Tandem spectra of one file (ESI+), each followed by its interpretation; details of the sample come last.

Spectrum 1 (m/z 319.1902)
vs >50%: 319.1902 [C19H27O4+ precursor],301.1801 [C19H25O3+ (H2O lost)]. s 15-50%: 301.2162,273.1852 [C18H25O2+ (CH2O2 lost)],259.1696 [C17H23O2+ (C2H4O2 lost)],171.1169 [C13H15+ (C6H12O4 lost)],121.1014,109.1017 [C8H13+],107.0859 [C8H11+],95.0860 [C7H11+].
-> The ion is C19H27O4+. tR 9.6 min.

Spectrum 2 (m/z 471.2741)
vs >50%: 471.2796 [C28H39O6+ precursor],161.0961,159.1168,145.1012,133.1013,121.1013,119.0856 [C9H11+],109.1014 [C8H13+],107.0859 [C8H11+],95.0860 [C7H11+].
-> The ion is C28H39O6+. tR 9.6 min.

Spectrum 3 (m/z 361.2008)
vs >50%: 361.1997 [C21H29O5+ precursor],343.1904 [C21H27O4+ (H2O lost)],329.1752 [C20H25O4+ (CH4O lost)]. s 15-50%: 343.2272,301.1799 [C19H25O3+ (C2H4O2 lost)],283.1696 [C19H23O2+ (C2H6O3 lost)],145.1012,133.1014,107.0859 [C8H11+],95.0860 [C7H11+].
-> The ion is C21H29O5+. tR 9.6 min.

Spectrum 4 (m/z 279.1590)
vs >50%: 279.1600 [C16H23O4+ precursor],261.1489 [C16H21O3+ (H2O lost)],219.1380 [C14H19O2+ (C2H4O2 lost)]. s 15-50%: 261.1849,247.1330 [C15H19O3+ (CH4O lost)],235.1694 [C15H23O2+ (CO2 lost)],177.0912 [C11H13O2+ (C5H10O2 lost)],173.1326 [C13H17+ (C3H6O4 lost)],161.0961,159.1169.
-> C16H23O4+; most likely C16H22O4 as [M+H]+. No structure assigned. tR 9.7 min.

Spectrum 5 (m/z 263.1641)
vs >50%: 263.1644 [C16H23O3+ precursor],231.1378 [C15H19O2+ (CH4O lost)],203.1430 [C14H19O+ (C2H4O2 lost)]. s 15-50%: 245.1535 [C16H21O2+ (H2O lost)],203.1068 [C13H15O2+ (C3H8O lost)],189.1275 [C13H17O+ (C3H6O2 lost)],185.1326 [C14H17+ (C2H6O3 lost)],161.0960,133.1012,119.0858 [C9H11+ (C7H12O3 lost)].
-> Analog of parthenolide (C=C1C(=O)OC2C1CCC(C)=CCCC1(C)OC21); mass difference +14.0157, +CH2. Formula C16H22O3, [M+H]+. Treat the relationship as a lead only. tR 9.7 min.

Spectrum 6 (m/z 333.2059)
vs >50%: 333.2063 [C20H29O4+ precursor],315.1959 [C20H27O3+ (H2O lost)],287.2010 [C19H27O2+ (CH2O2 lost)]. s 15-50%: 297.1845 [C20H25O2+ (2 H2O lost)],269.1903 [C19H25O+ (CH2O2 + H2O lost)],133.1012,121.1014,119.0858 [C9H11+],107.0858 [C8H11+],95.0860 [C7H11+].
-> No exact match. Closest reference: 3,8,12,16-tetramethyl-7,18-dioxatricyclo[13.3.0.06,8]octadeca-2,11,15-trien-17-one, CC1=CCCC2(C)OC2CCC(C)=CC2OC(=O)C(C)=C2CC1 ([M+H]+ 317.2111), shifted by +15.9949 (+O). That gives C20H28O4 ([M+H]+). The scaffold is a hypothesis. tR 9.7 min.

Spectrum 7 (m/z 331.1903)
vs >50%: 331.1903 [C20H27O4+ precursor],313.1800 [C20H25O3+ (H2O lost)]. s 15-50%: 295.1696 [C20H23O2+ (2 H2O lost)],285.1852 [C19H25O2+ (CH2O2 lost)],271.1695 [C18H23O2+ (C2H4O2 lost)],157.1012 [C12H13+ (C8H14O4 lost)],133.1013,119.0859 [C9H11+],107.0859 [C8H11+],95.0860 [C7H11+].
-> The ion is C20H27O4+. tR 9.7 min.

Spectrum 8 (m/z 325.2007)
vs >50%: 275.1641 [C17H23O3+ (CH6O2 lost)],269.1383 [C14H21O5+ (C4H8 lost)],237.1108,209.1169 [C12H17O3+ (C6H12O2 lost)],195.1378 [C12H19O2+ (C6H10O3 lost)]. s 15-50%: 293.1759,279.1964 [C17H27O3+ (CH2O2 lost)],191.1065 [C12H15O2+ (C6H14O3 lost)],167.0704 [C9H11O3+ (C9H18O2 lost)],109.1015 [C8H13+].
-> The ion is C18H29O5+. tR 9.7 min.
Candidates for C18H28O5 [M+H]+, with the chance of each: CC(C)C1C(=O)OC2OC3(C)CCC4C(C)CCC1(C)C24OO3, p=0.06; 8a-butoxy-3,3,6,6,8,8-hexamethyl-1,2-benzodioxine-5,7-dione, CCCCOC12OOC(C)(C)C=C1C(=O)C(C)(C)C(=O)C2(C)C, p=0.04; other, p=0.90

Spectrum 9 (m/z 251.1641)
vs >50%: 251.1636 [C15H23O3+ precursor],219.1378 [C14H19O2+ (CH4O lost)],191.1430 [C13H19O+ (C2H4O2 lost)]. s 15-50%: 233.1534 [C15H21O2+ (H2O lost)],191.1065 [C12H15O2+ (C3H8O lost)],177.1274 [C12H17O+ (C3H6O2 lost)],173.1324 [C13H17+ (C2H6O3 lost)],145.1011,121.1014,107.0859 [C8H11+ (C7H12O3 lost)].
-> C15H23O3+; most likely C15H22O3 as [M+H]+. No structure assigned. tR 9.7 min.

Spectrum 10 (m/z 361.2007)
vs >50%: 361.1993 [C21H29O5+ precursor]. s 15-50%: 343.2271,343.1899 [C21H27O4+ (H2O lost)],329.1743 [C20H25O4+ (CH4O lost)],283.1692 [C19H23O2+ (C2H6O3 lost)],145.1012,121.1013,107.0860 [C8H11+],105.0702 [C8H9+],95.0860 [C7H11+].
-> The ion is C21H29O5+. tR 9.7 min.

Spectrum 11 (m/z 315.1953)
vs >50%: 315.1951 [C20H27O3+ precursor],297.1847 [C20H25O2+ (H2O lost)]. s 15-50%: 269.1899 [C19H25O+ (CH2O2 lost)],255.1381 [C17H19O2+ (C3H8O lost)],157.1013 [C12H13+ (C8H14O3 lost)],150.0630,149.0598 [C9H9O2+ (C11H18O lost)],133.1012,119.0858 [C9H11+ (C11H16O3 lost)],107.0859 [C8H11+].
-> The ion is C20H27O3+. tR 9.8 min.

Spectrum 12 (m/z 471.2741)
vs >50%: 159.1167,145.1014,133.1012,121.1015,119.0859 [C9H11+],109.1016 [C8H13+],107.0859 [C8H11+],95.0861 [C7H11+],93.0703 [C7H9+],81.0706 [C6H9+].
-> The ion is C28H39O6+. tR 9.8 min.

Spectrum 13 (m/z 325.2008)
vs >50%: 237.1119 [C13H17O4+ (C5H12O lost)],209.1171 [C12H17O3+ (C6H12O2 lost)]. s 15-50%: 269.1382 [C14H21O5+ (C4H8 lost)]. m 4-15%: 293.1751 [C17H25O4+ (CH4O lost)],275.1641 [C17H23O3+ (CH6O2 lost)],219.1013,191.1066 [C12H15O2+ (C6H14O3 lost)],181.0495 [C9H9O4+ (C9H20O lost)],153.0546 [C8H9O3+ (C10H20O2 lost)],111.0444 [C6H7O2+].
-> Ion formula probably C18H29O5+. tR 9.8 min.

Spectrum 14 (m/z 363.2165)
vs >50%: 363.2188 [C21H31O5+ precursor],331.1903 [C20H27O4+ (CH4O lost)],285.1855 [C19H25O2+ (C2H6O3 lost)],145.1014,133.1011,121.1014,119.0858 [C9H11+],107.0859 [C8H11+],95.0860 [C7H11+],81.0705 [C6H9+].
-> C21H31O5+; most likely C21H30O5 as [M+H]+. No structure assigned. tR 9.8 min.

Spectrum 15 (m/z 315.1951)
vs >50%: 315.1956 [C20H27O3+ precursor],297.1852 [C20H25O2+ (H2O lost)]. s 15-50%: 269.1902 [C19H25O+ (CH2O2 lost)],255.1746 [C18H23O+ (C2H4O2 lost)],255.1379 [C17H19O2+ (C3H8O lost)],145.1012,133.1012,119.0857 [C9H11+ (C11H16O3 lost)],107.0859 [C8H11+],95.0859 [C7H11+].
-> The ion is C20H27O3+. tR 9.9 min.

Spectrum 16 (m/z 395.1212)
vs >50%: 186.0525 [C9H7F3N+]. s 15-50%: 148.0756 [C9H10NO+]. m 4-15%: 145.0259 [C7H4F3+],134.0601 [C8H8NO+],117.0576,116.0498. w <4%: 173.0323 [C7H4F3N2+],121.1014,107.0859,95.0859.
-> [M+H]+ of C19H17F3N2O4. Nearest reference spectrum Trifloxystrobin CGA 321113, CON=C(C(=O)O)c1ccccc1CON=C(C)c1cccc(C(F)(F)F)c1; the fit is partial, so an isomer is as likely. tR 9.9 min.

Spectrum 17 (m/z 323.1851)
vs >50%: 323.1860 [C18H27O5+ precursor],291.1596 [C17H23O4+ (CH4O lost)]. s 15-50%: 305.1758 [C18H25O4+ (H2O lost)],245.1535 [C16H21O2+ (C2H6O3 lost)],239.1271 [C13H19O4+ (C5H8O lost)]. m 4-15%: 249.1107,231.1378 [C15H19O2+ (C3H8O3 lost)],207.1013 [C12H15O3+ (C6H12O2 lost)],133.1013,119.0858 [C9H11+].
-> C18H27O5+; most likely C18H26O5 as [M+H]+. No structure assigned. tR 9.9 min.

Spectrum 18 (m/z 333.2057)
vs >50%: 333.2053 [C20H29O4+ precursor],315.1957 [C20H27O3+ (H2O lost)]. s 15-50%: 287.2007 [C19H27O2+ (CH2O2 lost)],273.1852 [C18H25O2+ (C2H4O2 lost)],247.1694 [C16H23O2+ (C4H6O2 lost)],121.1014,119.0857 [C9H11+],107.0858 [C8H11+],95.0860 [C7H11+],81.0705 [C6H9+].
-> The ion is C20H29O4+. tR 9.9 min.

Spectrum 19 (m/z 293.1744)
vs >50%: 237.1119 [C13H17O4+ (C4H8 lost)],209.1171 [C12H17O3+ (C5H8O lost)]. s 15-50%: 293.1744 [C17H25O4+ precursor],275.2002,191.1066 [C12H15O2+ (C5H10O2 lost)],181.0494 [C9H9O4+ (C8H16 lost)],153.0546 [C8H9O3+ (C9H16O lost)]. m 4-15%: 275.1640 [C17H23O3+ (H2O lost)],233.1536 [C15H21O2+ (C2H4O2 lost)],219.1014 [C13H15O3+ (C4H10O lost)].
-> The ion is C17H25O4+. tR 9.9 min.

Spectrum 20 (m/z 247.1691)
vs >50%: 247.1691 [C16H23O2+ precursor],191.1065 [C12H15O2+ (C4H8 lost)]. s 15-50%: 173.0961. m 4-15%: 215.1428 [C15H19O+ (CH4O lost)],187.1481 [C14H19+ (C2H4O2 lost)],187.1117 [C13H15O+ (C3H8O lost)],173.1323 [C13H17+ (C3H6O2 lost)],159.0804 [C11H11O+ (C5H12O lost)],145.1011,135.0804.
-> The ion is C16H23O2+. tR 9.9 min.

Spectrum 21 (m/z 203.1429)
vs >50%: 203.1430 [C14H19O+ precursor]. m 4-15%: 185.1324 [C14H17+ (H2O lost)],161.1324 [C12H17+ (C2H2O lost)],161.0961,159.1167,157.1012 [C12H13+ (C2H6O lost)],145.1012,133.1013,119.0857 [C9H11+ (C5H8O lost)],95.0860 [C7H11+ (C7H8O lost)].
-> The ion is C14H19O+. tR 9.9 min.

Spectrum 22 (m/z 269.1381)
vs >50%: 209.1171 [C12H17O3+ (C2H4O2 lost)]. s 15-50%: 237.1119 [C13H17O4+ (CH4O lost)],213.1116 [C11H17O4+ (C3H4O lost)]. m 4-15%: 191.1066 [C12H15O2+ (C2H6O3 lost)],181.1218 [C11H17O2+ (C3H4O3 lost)],181.0859 [C10H13O3+ (C4H8O2 lost)],181.0497 [C9H9O4+ (C5H12O lost)],153.0546 [C8H9O3+ (C6H12O2 lost)],125.0234 [C6H5O3+ (C8H16O2 lost)],111.0443 [C6H7O2+ (C8H14O3 lost)].
-> The ion is C14H21O5+. tR 9.9 min.

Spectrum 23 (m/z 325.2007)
vs >50%: 237.1118 [C13H17O4+ (C5H12O lost)],209.1170 [C12H17O3+ (C6H12O2 lost)]. s 15-50%: 269.1380 [C14H21O5+ (C4H8 lost)]. m 4-15%: 293.1744 [C17H25O4+ (CH4O lost)],191.1064 [C12H15O2+ (C6H14O3 lost)],181.0493 [C9H9O4+ (C9H20O lost)],153.0545 [C8H9O3+ (C10H20O2 lost)],111.0442 [C6H7O2+]. w <4%: 325.2018 [C18H29O5+ precursor],219.1012.
-> Ion formula probably C18H29O5+. tR 9.9 min.

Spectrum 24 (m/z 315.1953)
vs >50%: 315.1956 [C20H27O3+ precursor],297.1851 [C20H25O2+ (H2O lost)]. s 15-50%: 269.1900 [C19H25O+ (CH2O2 lost)],255.1743 [C18H23O+ (C2H4O2 lost)],255.1380 [C17H19O2+ (C3H8O lost)],187.1115 [C13H15O+ (C7H12O2 lost)],145.1013,107.0858 [C8H11+],105.0703 [C8H9+],95.0859 [C7H11+].
-> The ion is C20H27O3+. tR 10.0 min.

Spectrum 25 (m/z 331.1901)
vs >50%: 331.1900 [C20H27O4+ precursor]. s 15-50%: 313.2165,313.1799 [C20H25O3+ (H2O lost)],299.1643 [C19H23O3+ (CH4O lost)],285.1850 [C19H25O2+ (CH2O2 lost)],271.1694 [C18H23O2+ (C2H4O2 lost)],158.9762,119.0857 [C9H11+],107.0858 [C8H11+],95.0860 [C7H11+].
-> The ion is C20H27O4+. tR 10.0 min.

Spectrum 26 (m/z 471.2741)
vs >50%: 471.2770 [C28H39O6+ precursor],147.1168 [C11H15+],145.1014,133.1014,121.1013,119.0857 [C9H11+],109.1014 [C8H13+],107.0859 [C8H11+],95.0860 [C7H11+],81.0705 [C6H9+].
-> The ion is C28H39O6+. tR 10.0 min.

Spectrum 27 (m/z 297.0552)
vs >50%: 297.0554 [C14H15Cl2N2O+ precursor]. s 15-50%: 255.0087 [C11H9Cl2N2O+ (C3H6 lost)],200.9868 [C9H7Cl2O+ (C5H8N2 lost)],158.9762 [C7H5Cl2+ (C7H10N2O lost)]. m 4-15%: 176.0387 [C11H9Cl+•],172.9918 [C8H7Cl2+ (C6H8N2O lost)],145.1009,109.0763 [C6H9N2+ (C8H6Cl2O lost)],107.0858 [C8H11+ (C6H4Cl2N2O lost)],95.0860 [C7H11+].
-> [M+H]+ of C14H14Cl2N2O: imazalil, C=CCOC(Cn1ccnc1)c1ccc(Cl)cc1Cl, or an isomer much like it. Class: Benzene and substituted derivatives. tR 10.0 min.
Candidates for C14H14Cl2N2O [M+H]+, with the chance of each: imazalil, C=CCOC(Cn1ccnc1)c1ccc(Cl)cc1Cl, p=0.47; other, p=0.53

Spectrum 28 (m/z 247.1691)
vs >50%: 247.1693 [C16H23O2+ precursor]. s 15-50%: 191.1066 [C12H15O2+ (C4H8 lost)],124.0870. m 4-15%: 215.1429 [C15H19O+ (CH4O lost)],187.1480 [C14H19+ (C2H4O2 lost)],187.1117 [C13H15O+ (C3H8O lost)],173.1324 [C13H17+ (C3H6O2 lost)],173.0961,159.1169,145.1011.
-> The ion is C16H23O2+. tR 10.0 min.

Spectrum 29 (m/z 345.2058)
vs >50%: 345.2060 [C21H29O4+ precursor]. s 15-50%: 327.1957 [C21H27O3+ (H2O lost)],313.1801 [C20H25O3+ (CH4O lost)],285.1850 [C19H25O2+ (C2H4O2 lost)],157.1011 [C12H13+ (C9H16O4 lost)],145.1010,121.1014,119.0858 [C9H11+],107.0859 [C8H11+],95.0859 [C7H11+].
-> The ion is C21H29O4+. tR 10.0 min.

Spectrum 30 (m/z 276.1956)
vs >50%: 276.1954 [C17H26NO2+ precursor]. s 15-50%: 124.0395 [C6H6NO2+ (C11H20 lost)]. m 4-15%: 235.1692 [C15H23O2+ (C2H3N lost)],192.1017 [C11H14NO2+ (C6H12 lost)],166.0863 [C9H12NO2+ (C8H14 lost)],152.0705 [C8H10NO2+ (C9H16 lost)],138.0549 [C7H8NO2+ (C10H18 lost)]. w <4%: 206.1174 [C12H16NO2+ (C5H10 lost)],189.1637 [C14H21+ (C3H5NO2 lost)],164.0704 [C9H10NO2+ (C8H16 lost)].
-> The ion is C17H26NO2+. tR 10.1 min.

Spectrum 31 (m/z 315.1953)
vs >50%: 315.1958 [C20H27O3+ precursor],297.1852 [C20H25O2+ (H2O lost)]. s 15-50%: 269.1902 [C19H25O+ (CH2O2 lost)],255.1744 [C18H23O+ (C2H4O2 lost)],255.1382 [C17H19O2+ (C3H8O lost)],187.1117 [C13H15O+ (C7H12O2 lost)],159.1168,133.1012,107.0858 [C8H11+],95.0860 [C7H11+].
-> The ion is C20H27O3+. tR 10.1 min.

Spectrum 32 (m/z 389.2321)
vs >50%: 389.2345 [C23H33O5+ precursor],371.2214 [C23H31O4+ (H2O lost)],133.1013,121.1014,119.0857 [C9H11+],109.1016 [C8H13+],107.0859 [C8H11+],95.0860 [C7H11+]. s 15-50%: 145.1011,105.0702 [C8H9+].
-> The ion is C23H33O5+. tR 10.1 min.

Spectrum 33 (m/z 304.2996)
vs >50%: 304.2998 [C21H38N+ precursor],91.0548 [C7H7+]. s 15-50%: 212.2373 [C14H30N+ (C7H8 lost)]. w <4%: 272.1698,244.1709.
-> The ion is C21H38N+. Class: Benzene and substituted derivatives. tR 10.1 min.

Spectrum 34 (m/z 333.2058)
vs >50%: 333.2056 [C20H29O4+ precursor],315.1957 [C20H27O3+ (H2O lost)],105.0339 [C7H5O+]. s 15-50%: 301.1799 [C19H25O3+ (CH4O lost)],273.1848 [C18H25O2+ (C2H4O2 lost)],133.1014,121.1013,119.0857 [C9H11+],107.0858 [C8H11+],95.0860 [C7H11+].
-> The ion is C20H29O4+. tR 10.1 min.

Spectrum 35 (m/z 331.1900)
vs >50%: 331.1902 [C20H27O4+ precursor],313.1800 [C20H25O3+ (H2O lost)],105.0338 [C7H5O+]. s 15-50%: 313.2165,299.1644 [C19H23O3+ (CH4O lost)],271.1698 [C18H23O2+ (C2H4O2 lost)],257.1532 [C17H21O2+ (C3H6O2 lost)],133.1012,119.0857 [C9H11+],95.0859 [C7H11+].
-> The ion is C20H27O4+. tR 10.1 min.

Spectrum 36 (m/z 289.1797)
vs >50%: 289.1798 [C18H25O3+ precursor]. s 15-50%: 271.1693 [C18H23O2+ (H2O lost)],257.1534 [C17H21O2+ (CH4O lost)],229.1585 [C16H21O+ (C2H4O2 lost)],229.1228 [C15H17O2+ (C3H8O lost)],213.1273 [C15H17O+ (C3H8O2 lost)],159.1168,135.0805,107.0859 [C8H11+ (C10H14O3 lost)],95.0860 [C7H11+ (C11H14O3 lost)].
-> The ion is C18H25O3+. tR 10.1 min.

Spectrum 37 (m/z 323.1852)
vs >50%: 291.1593 [C17H23O4+ (CH4O lost)],263.1645 [C16H23O3+ (C2H4O2 lost)]. s 15-50%: 231.1379 [C15H19O2+ (C3H8O3 lost)],207.1013 [C12H15O3+ (C6H12O2 lost)],121.1013,119.0858 [C9H11+],109.1016 [C8H13+],107.0859 [C8H11+],95.0860 [C7H11+],81.0705 [C6H9+].
-> C18H27O5+; most likely C18H26O5 as [M+H]+. No structure assigned. tR 10.1 min.

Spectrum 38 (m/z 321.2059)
vs >50%: 321.2061 [C19H29O4+ precursor],303.2321,303.1956 [C19H27O3+ (H2O lost)],289.1800 [C18H25O3+ (CH4O lost)],159.1169,133.1011,119.0857 [C9H11+],109.1014 [C8H13+],107.0858 [C8H11+],95.0861 [C7H11+].
-> The ion is C19H29O4+. tR 10.1 min.

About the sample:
Source given for the study: environmental samples
MS platform: Q Exactive
Preparation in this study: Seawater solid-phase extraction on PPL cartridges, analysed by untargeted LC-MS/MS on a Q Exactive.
Extract: PPL solid-phase extraction
Material: coastal sea water DOM
Study: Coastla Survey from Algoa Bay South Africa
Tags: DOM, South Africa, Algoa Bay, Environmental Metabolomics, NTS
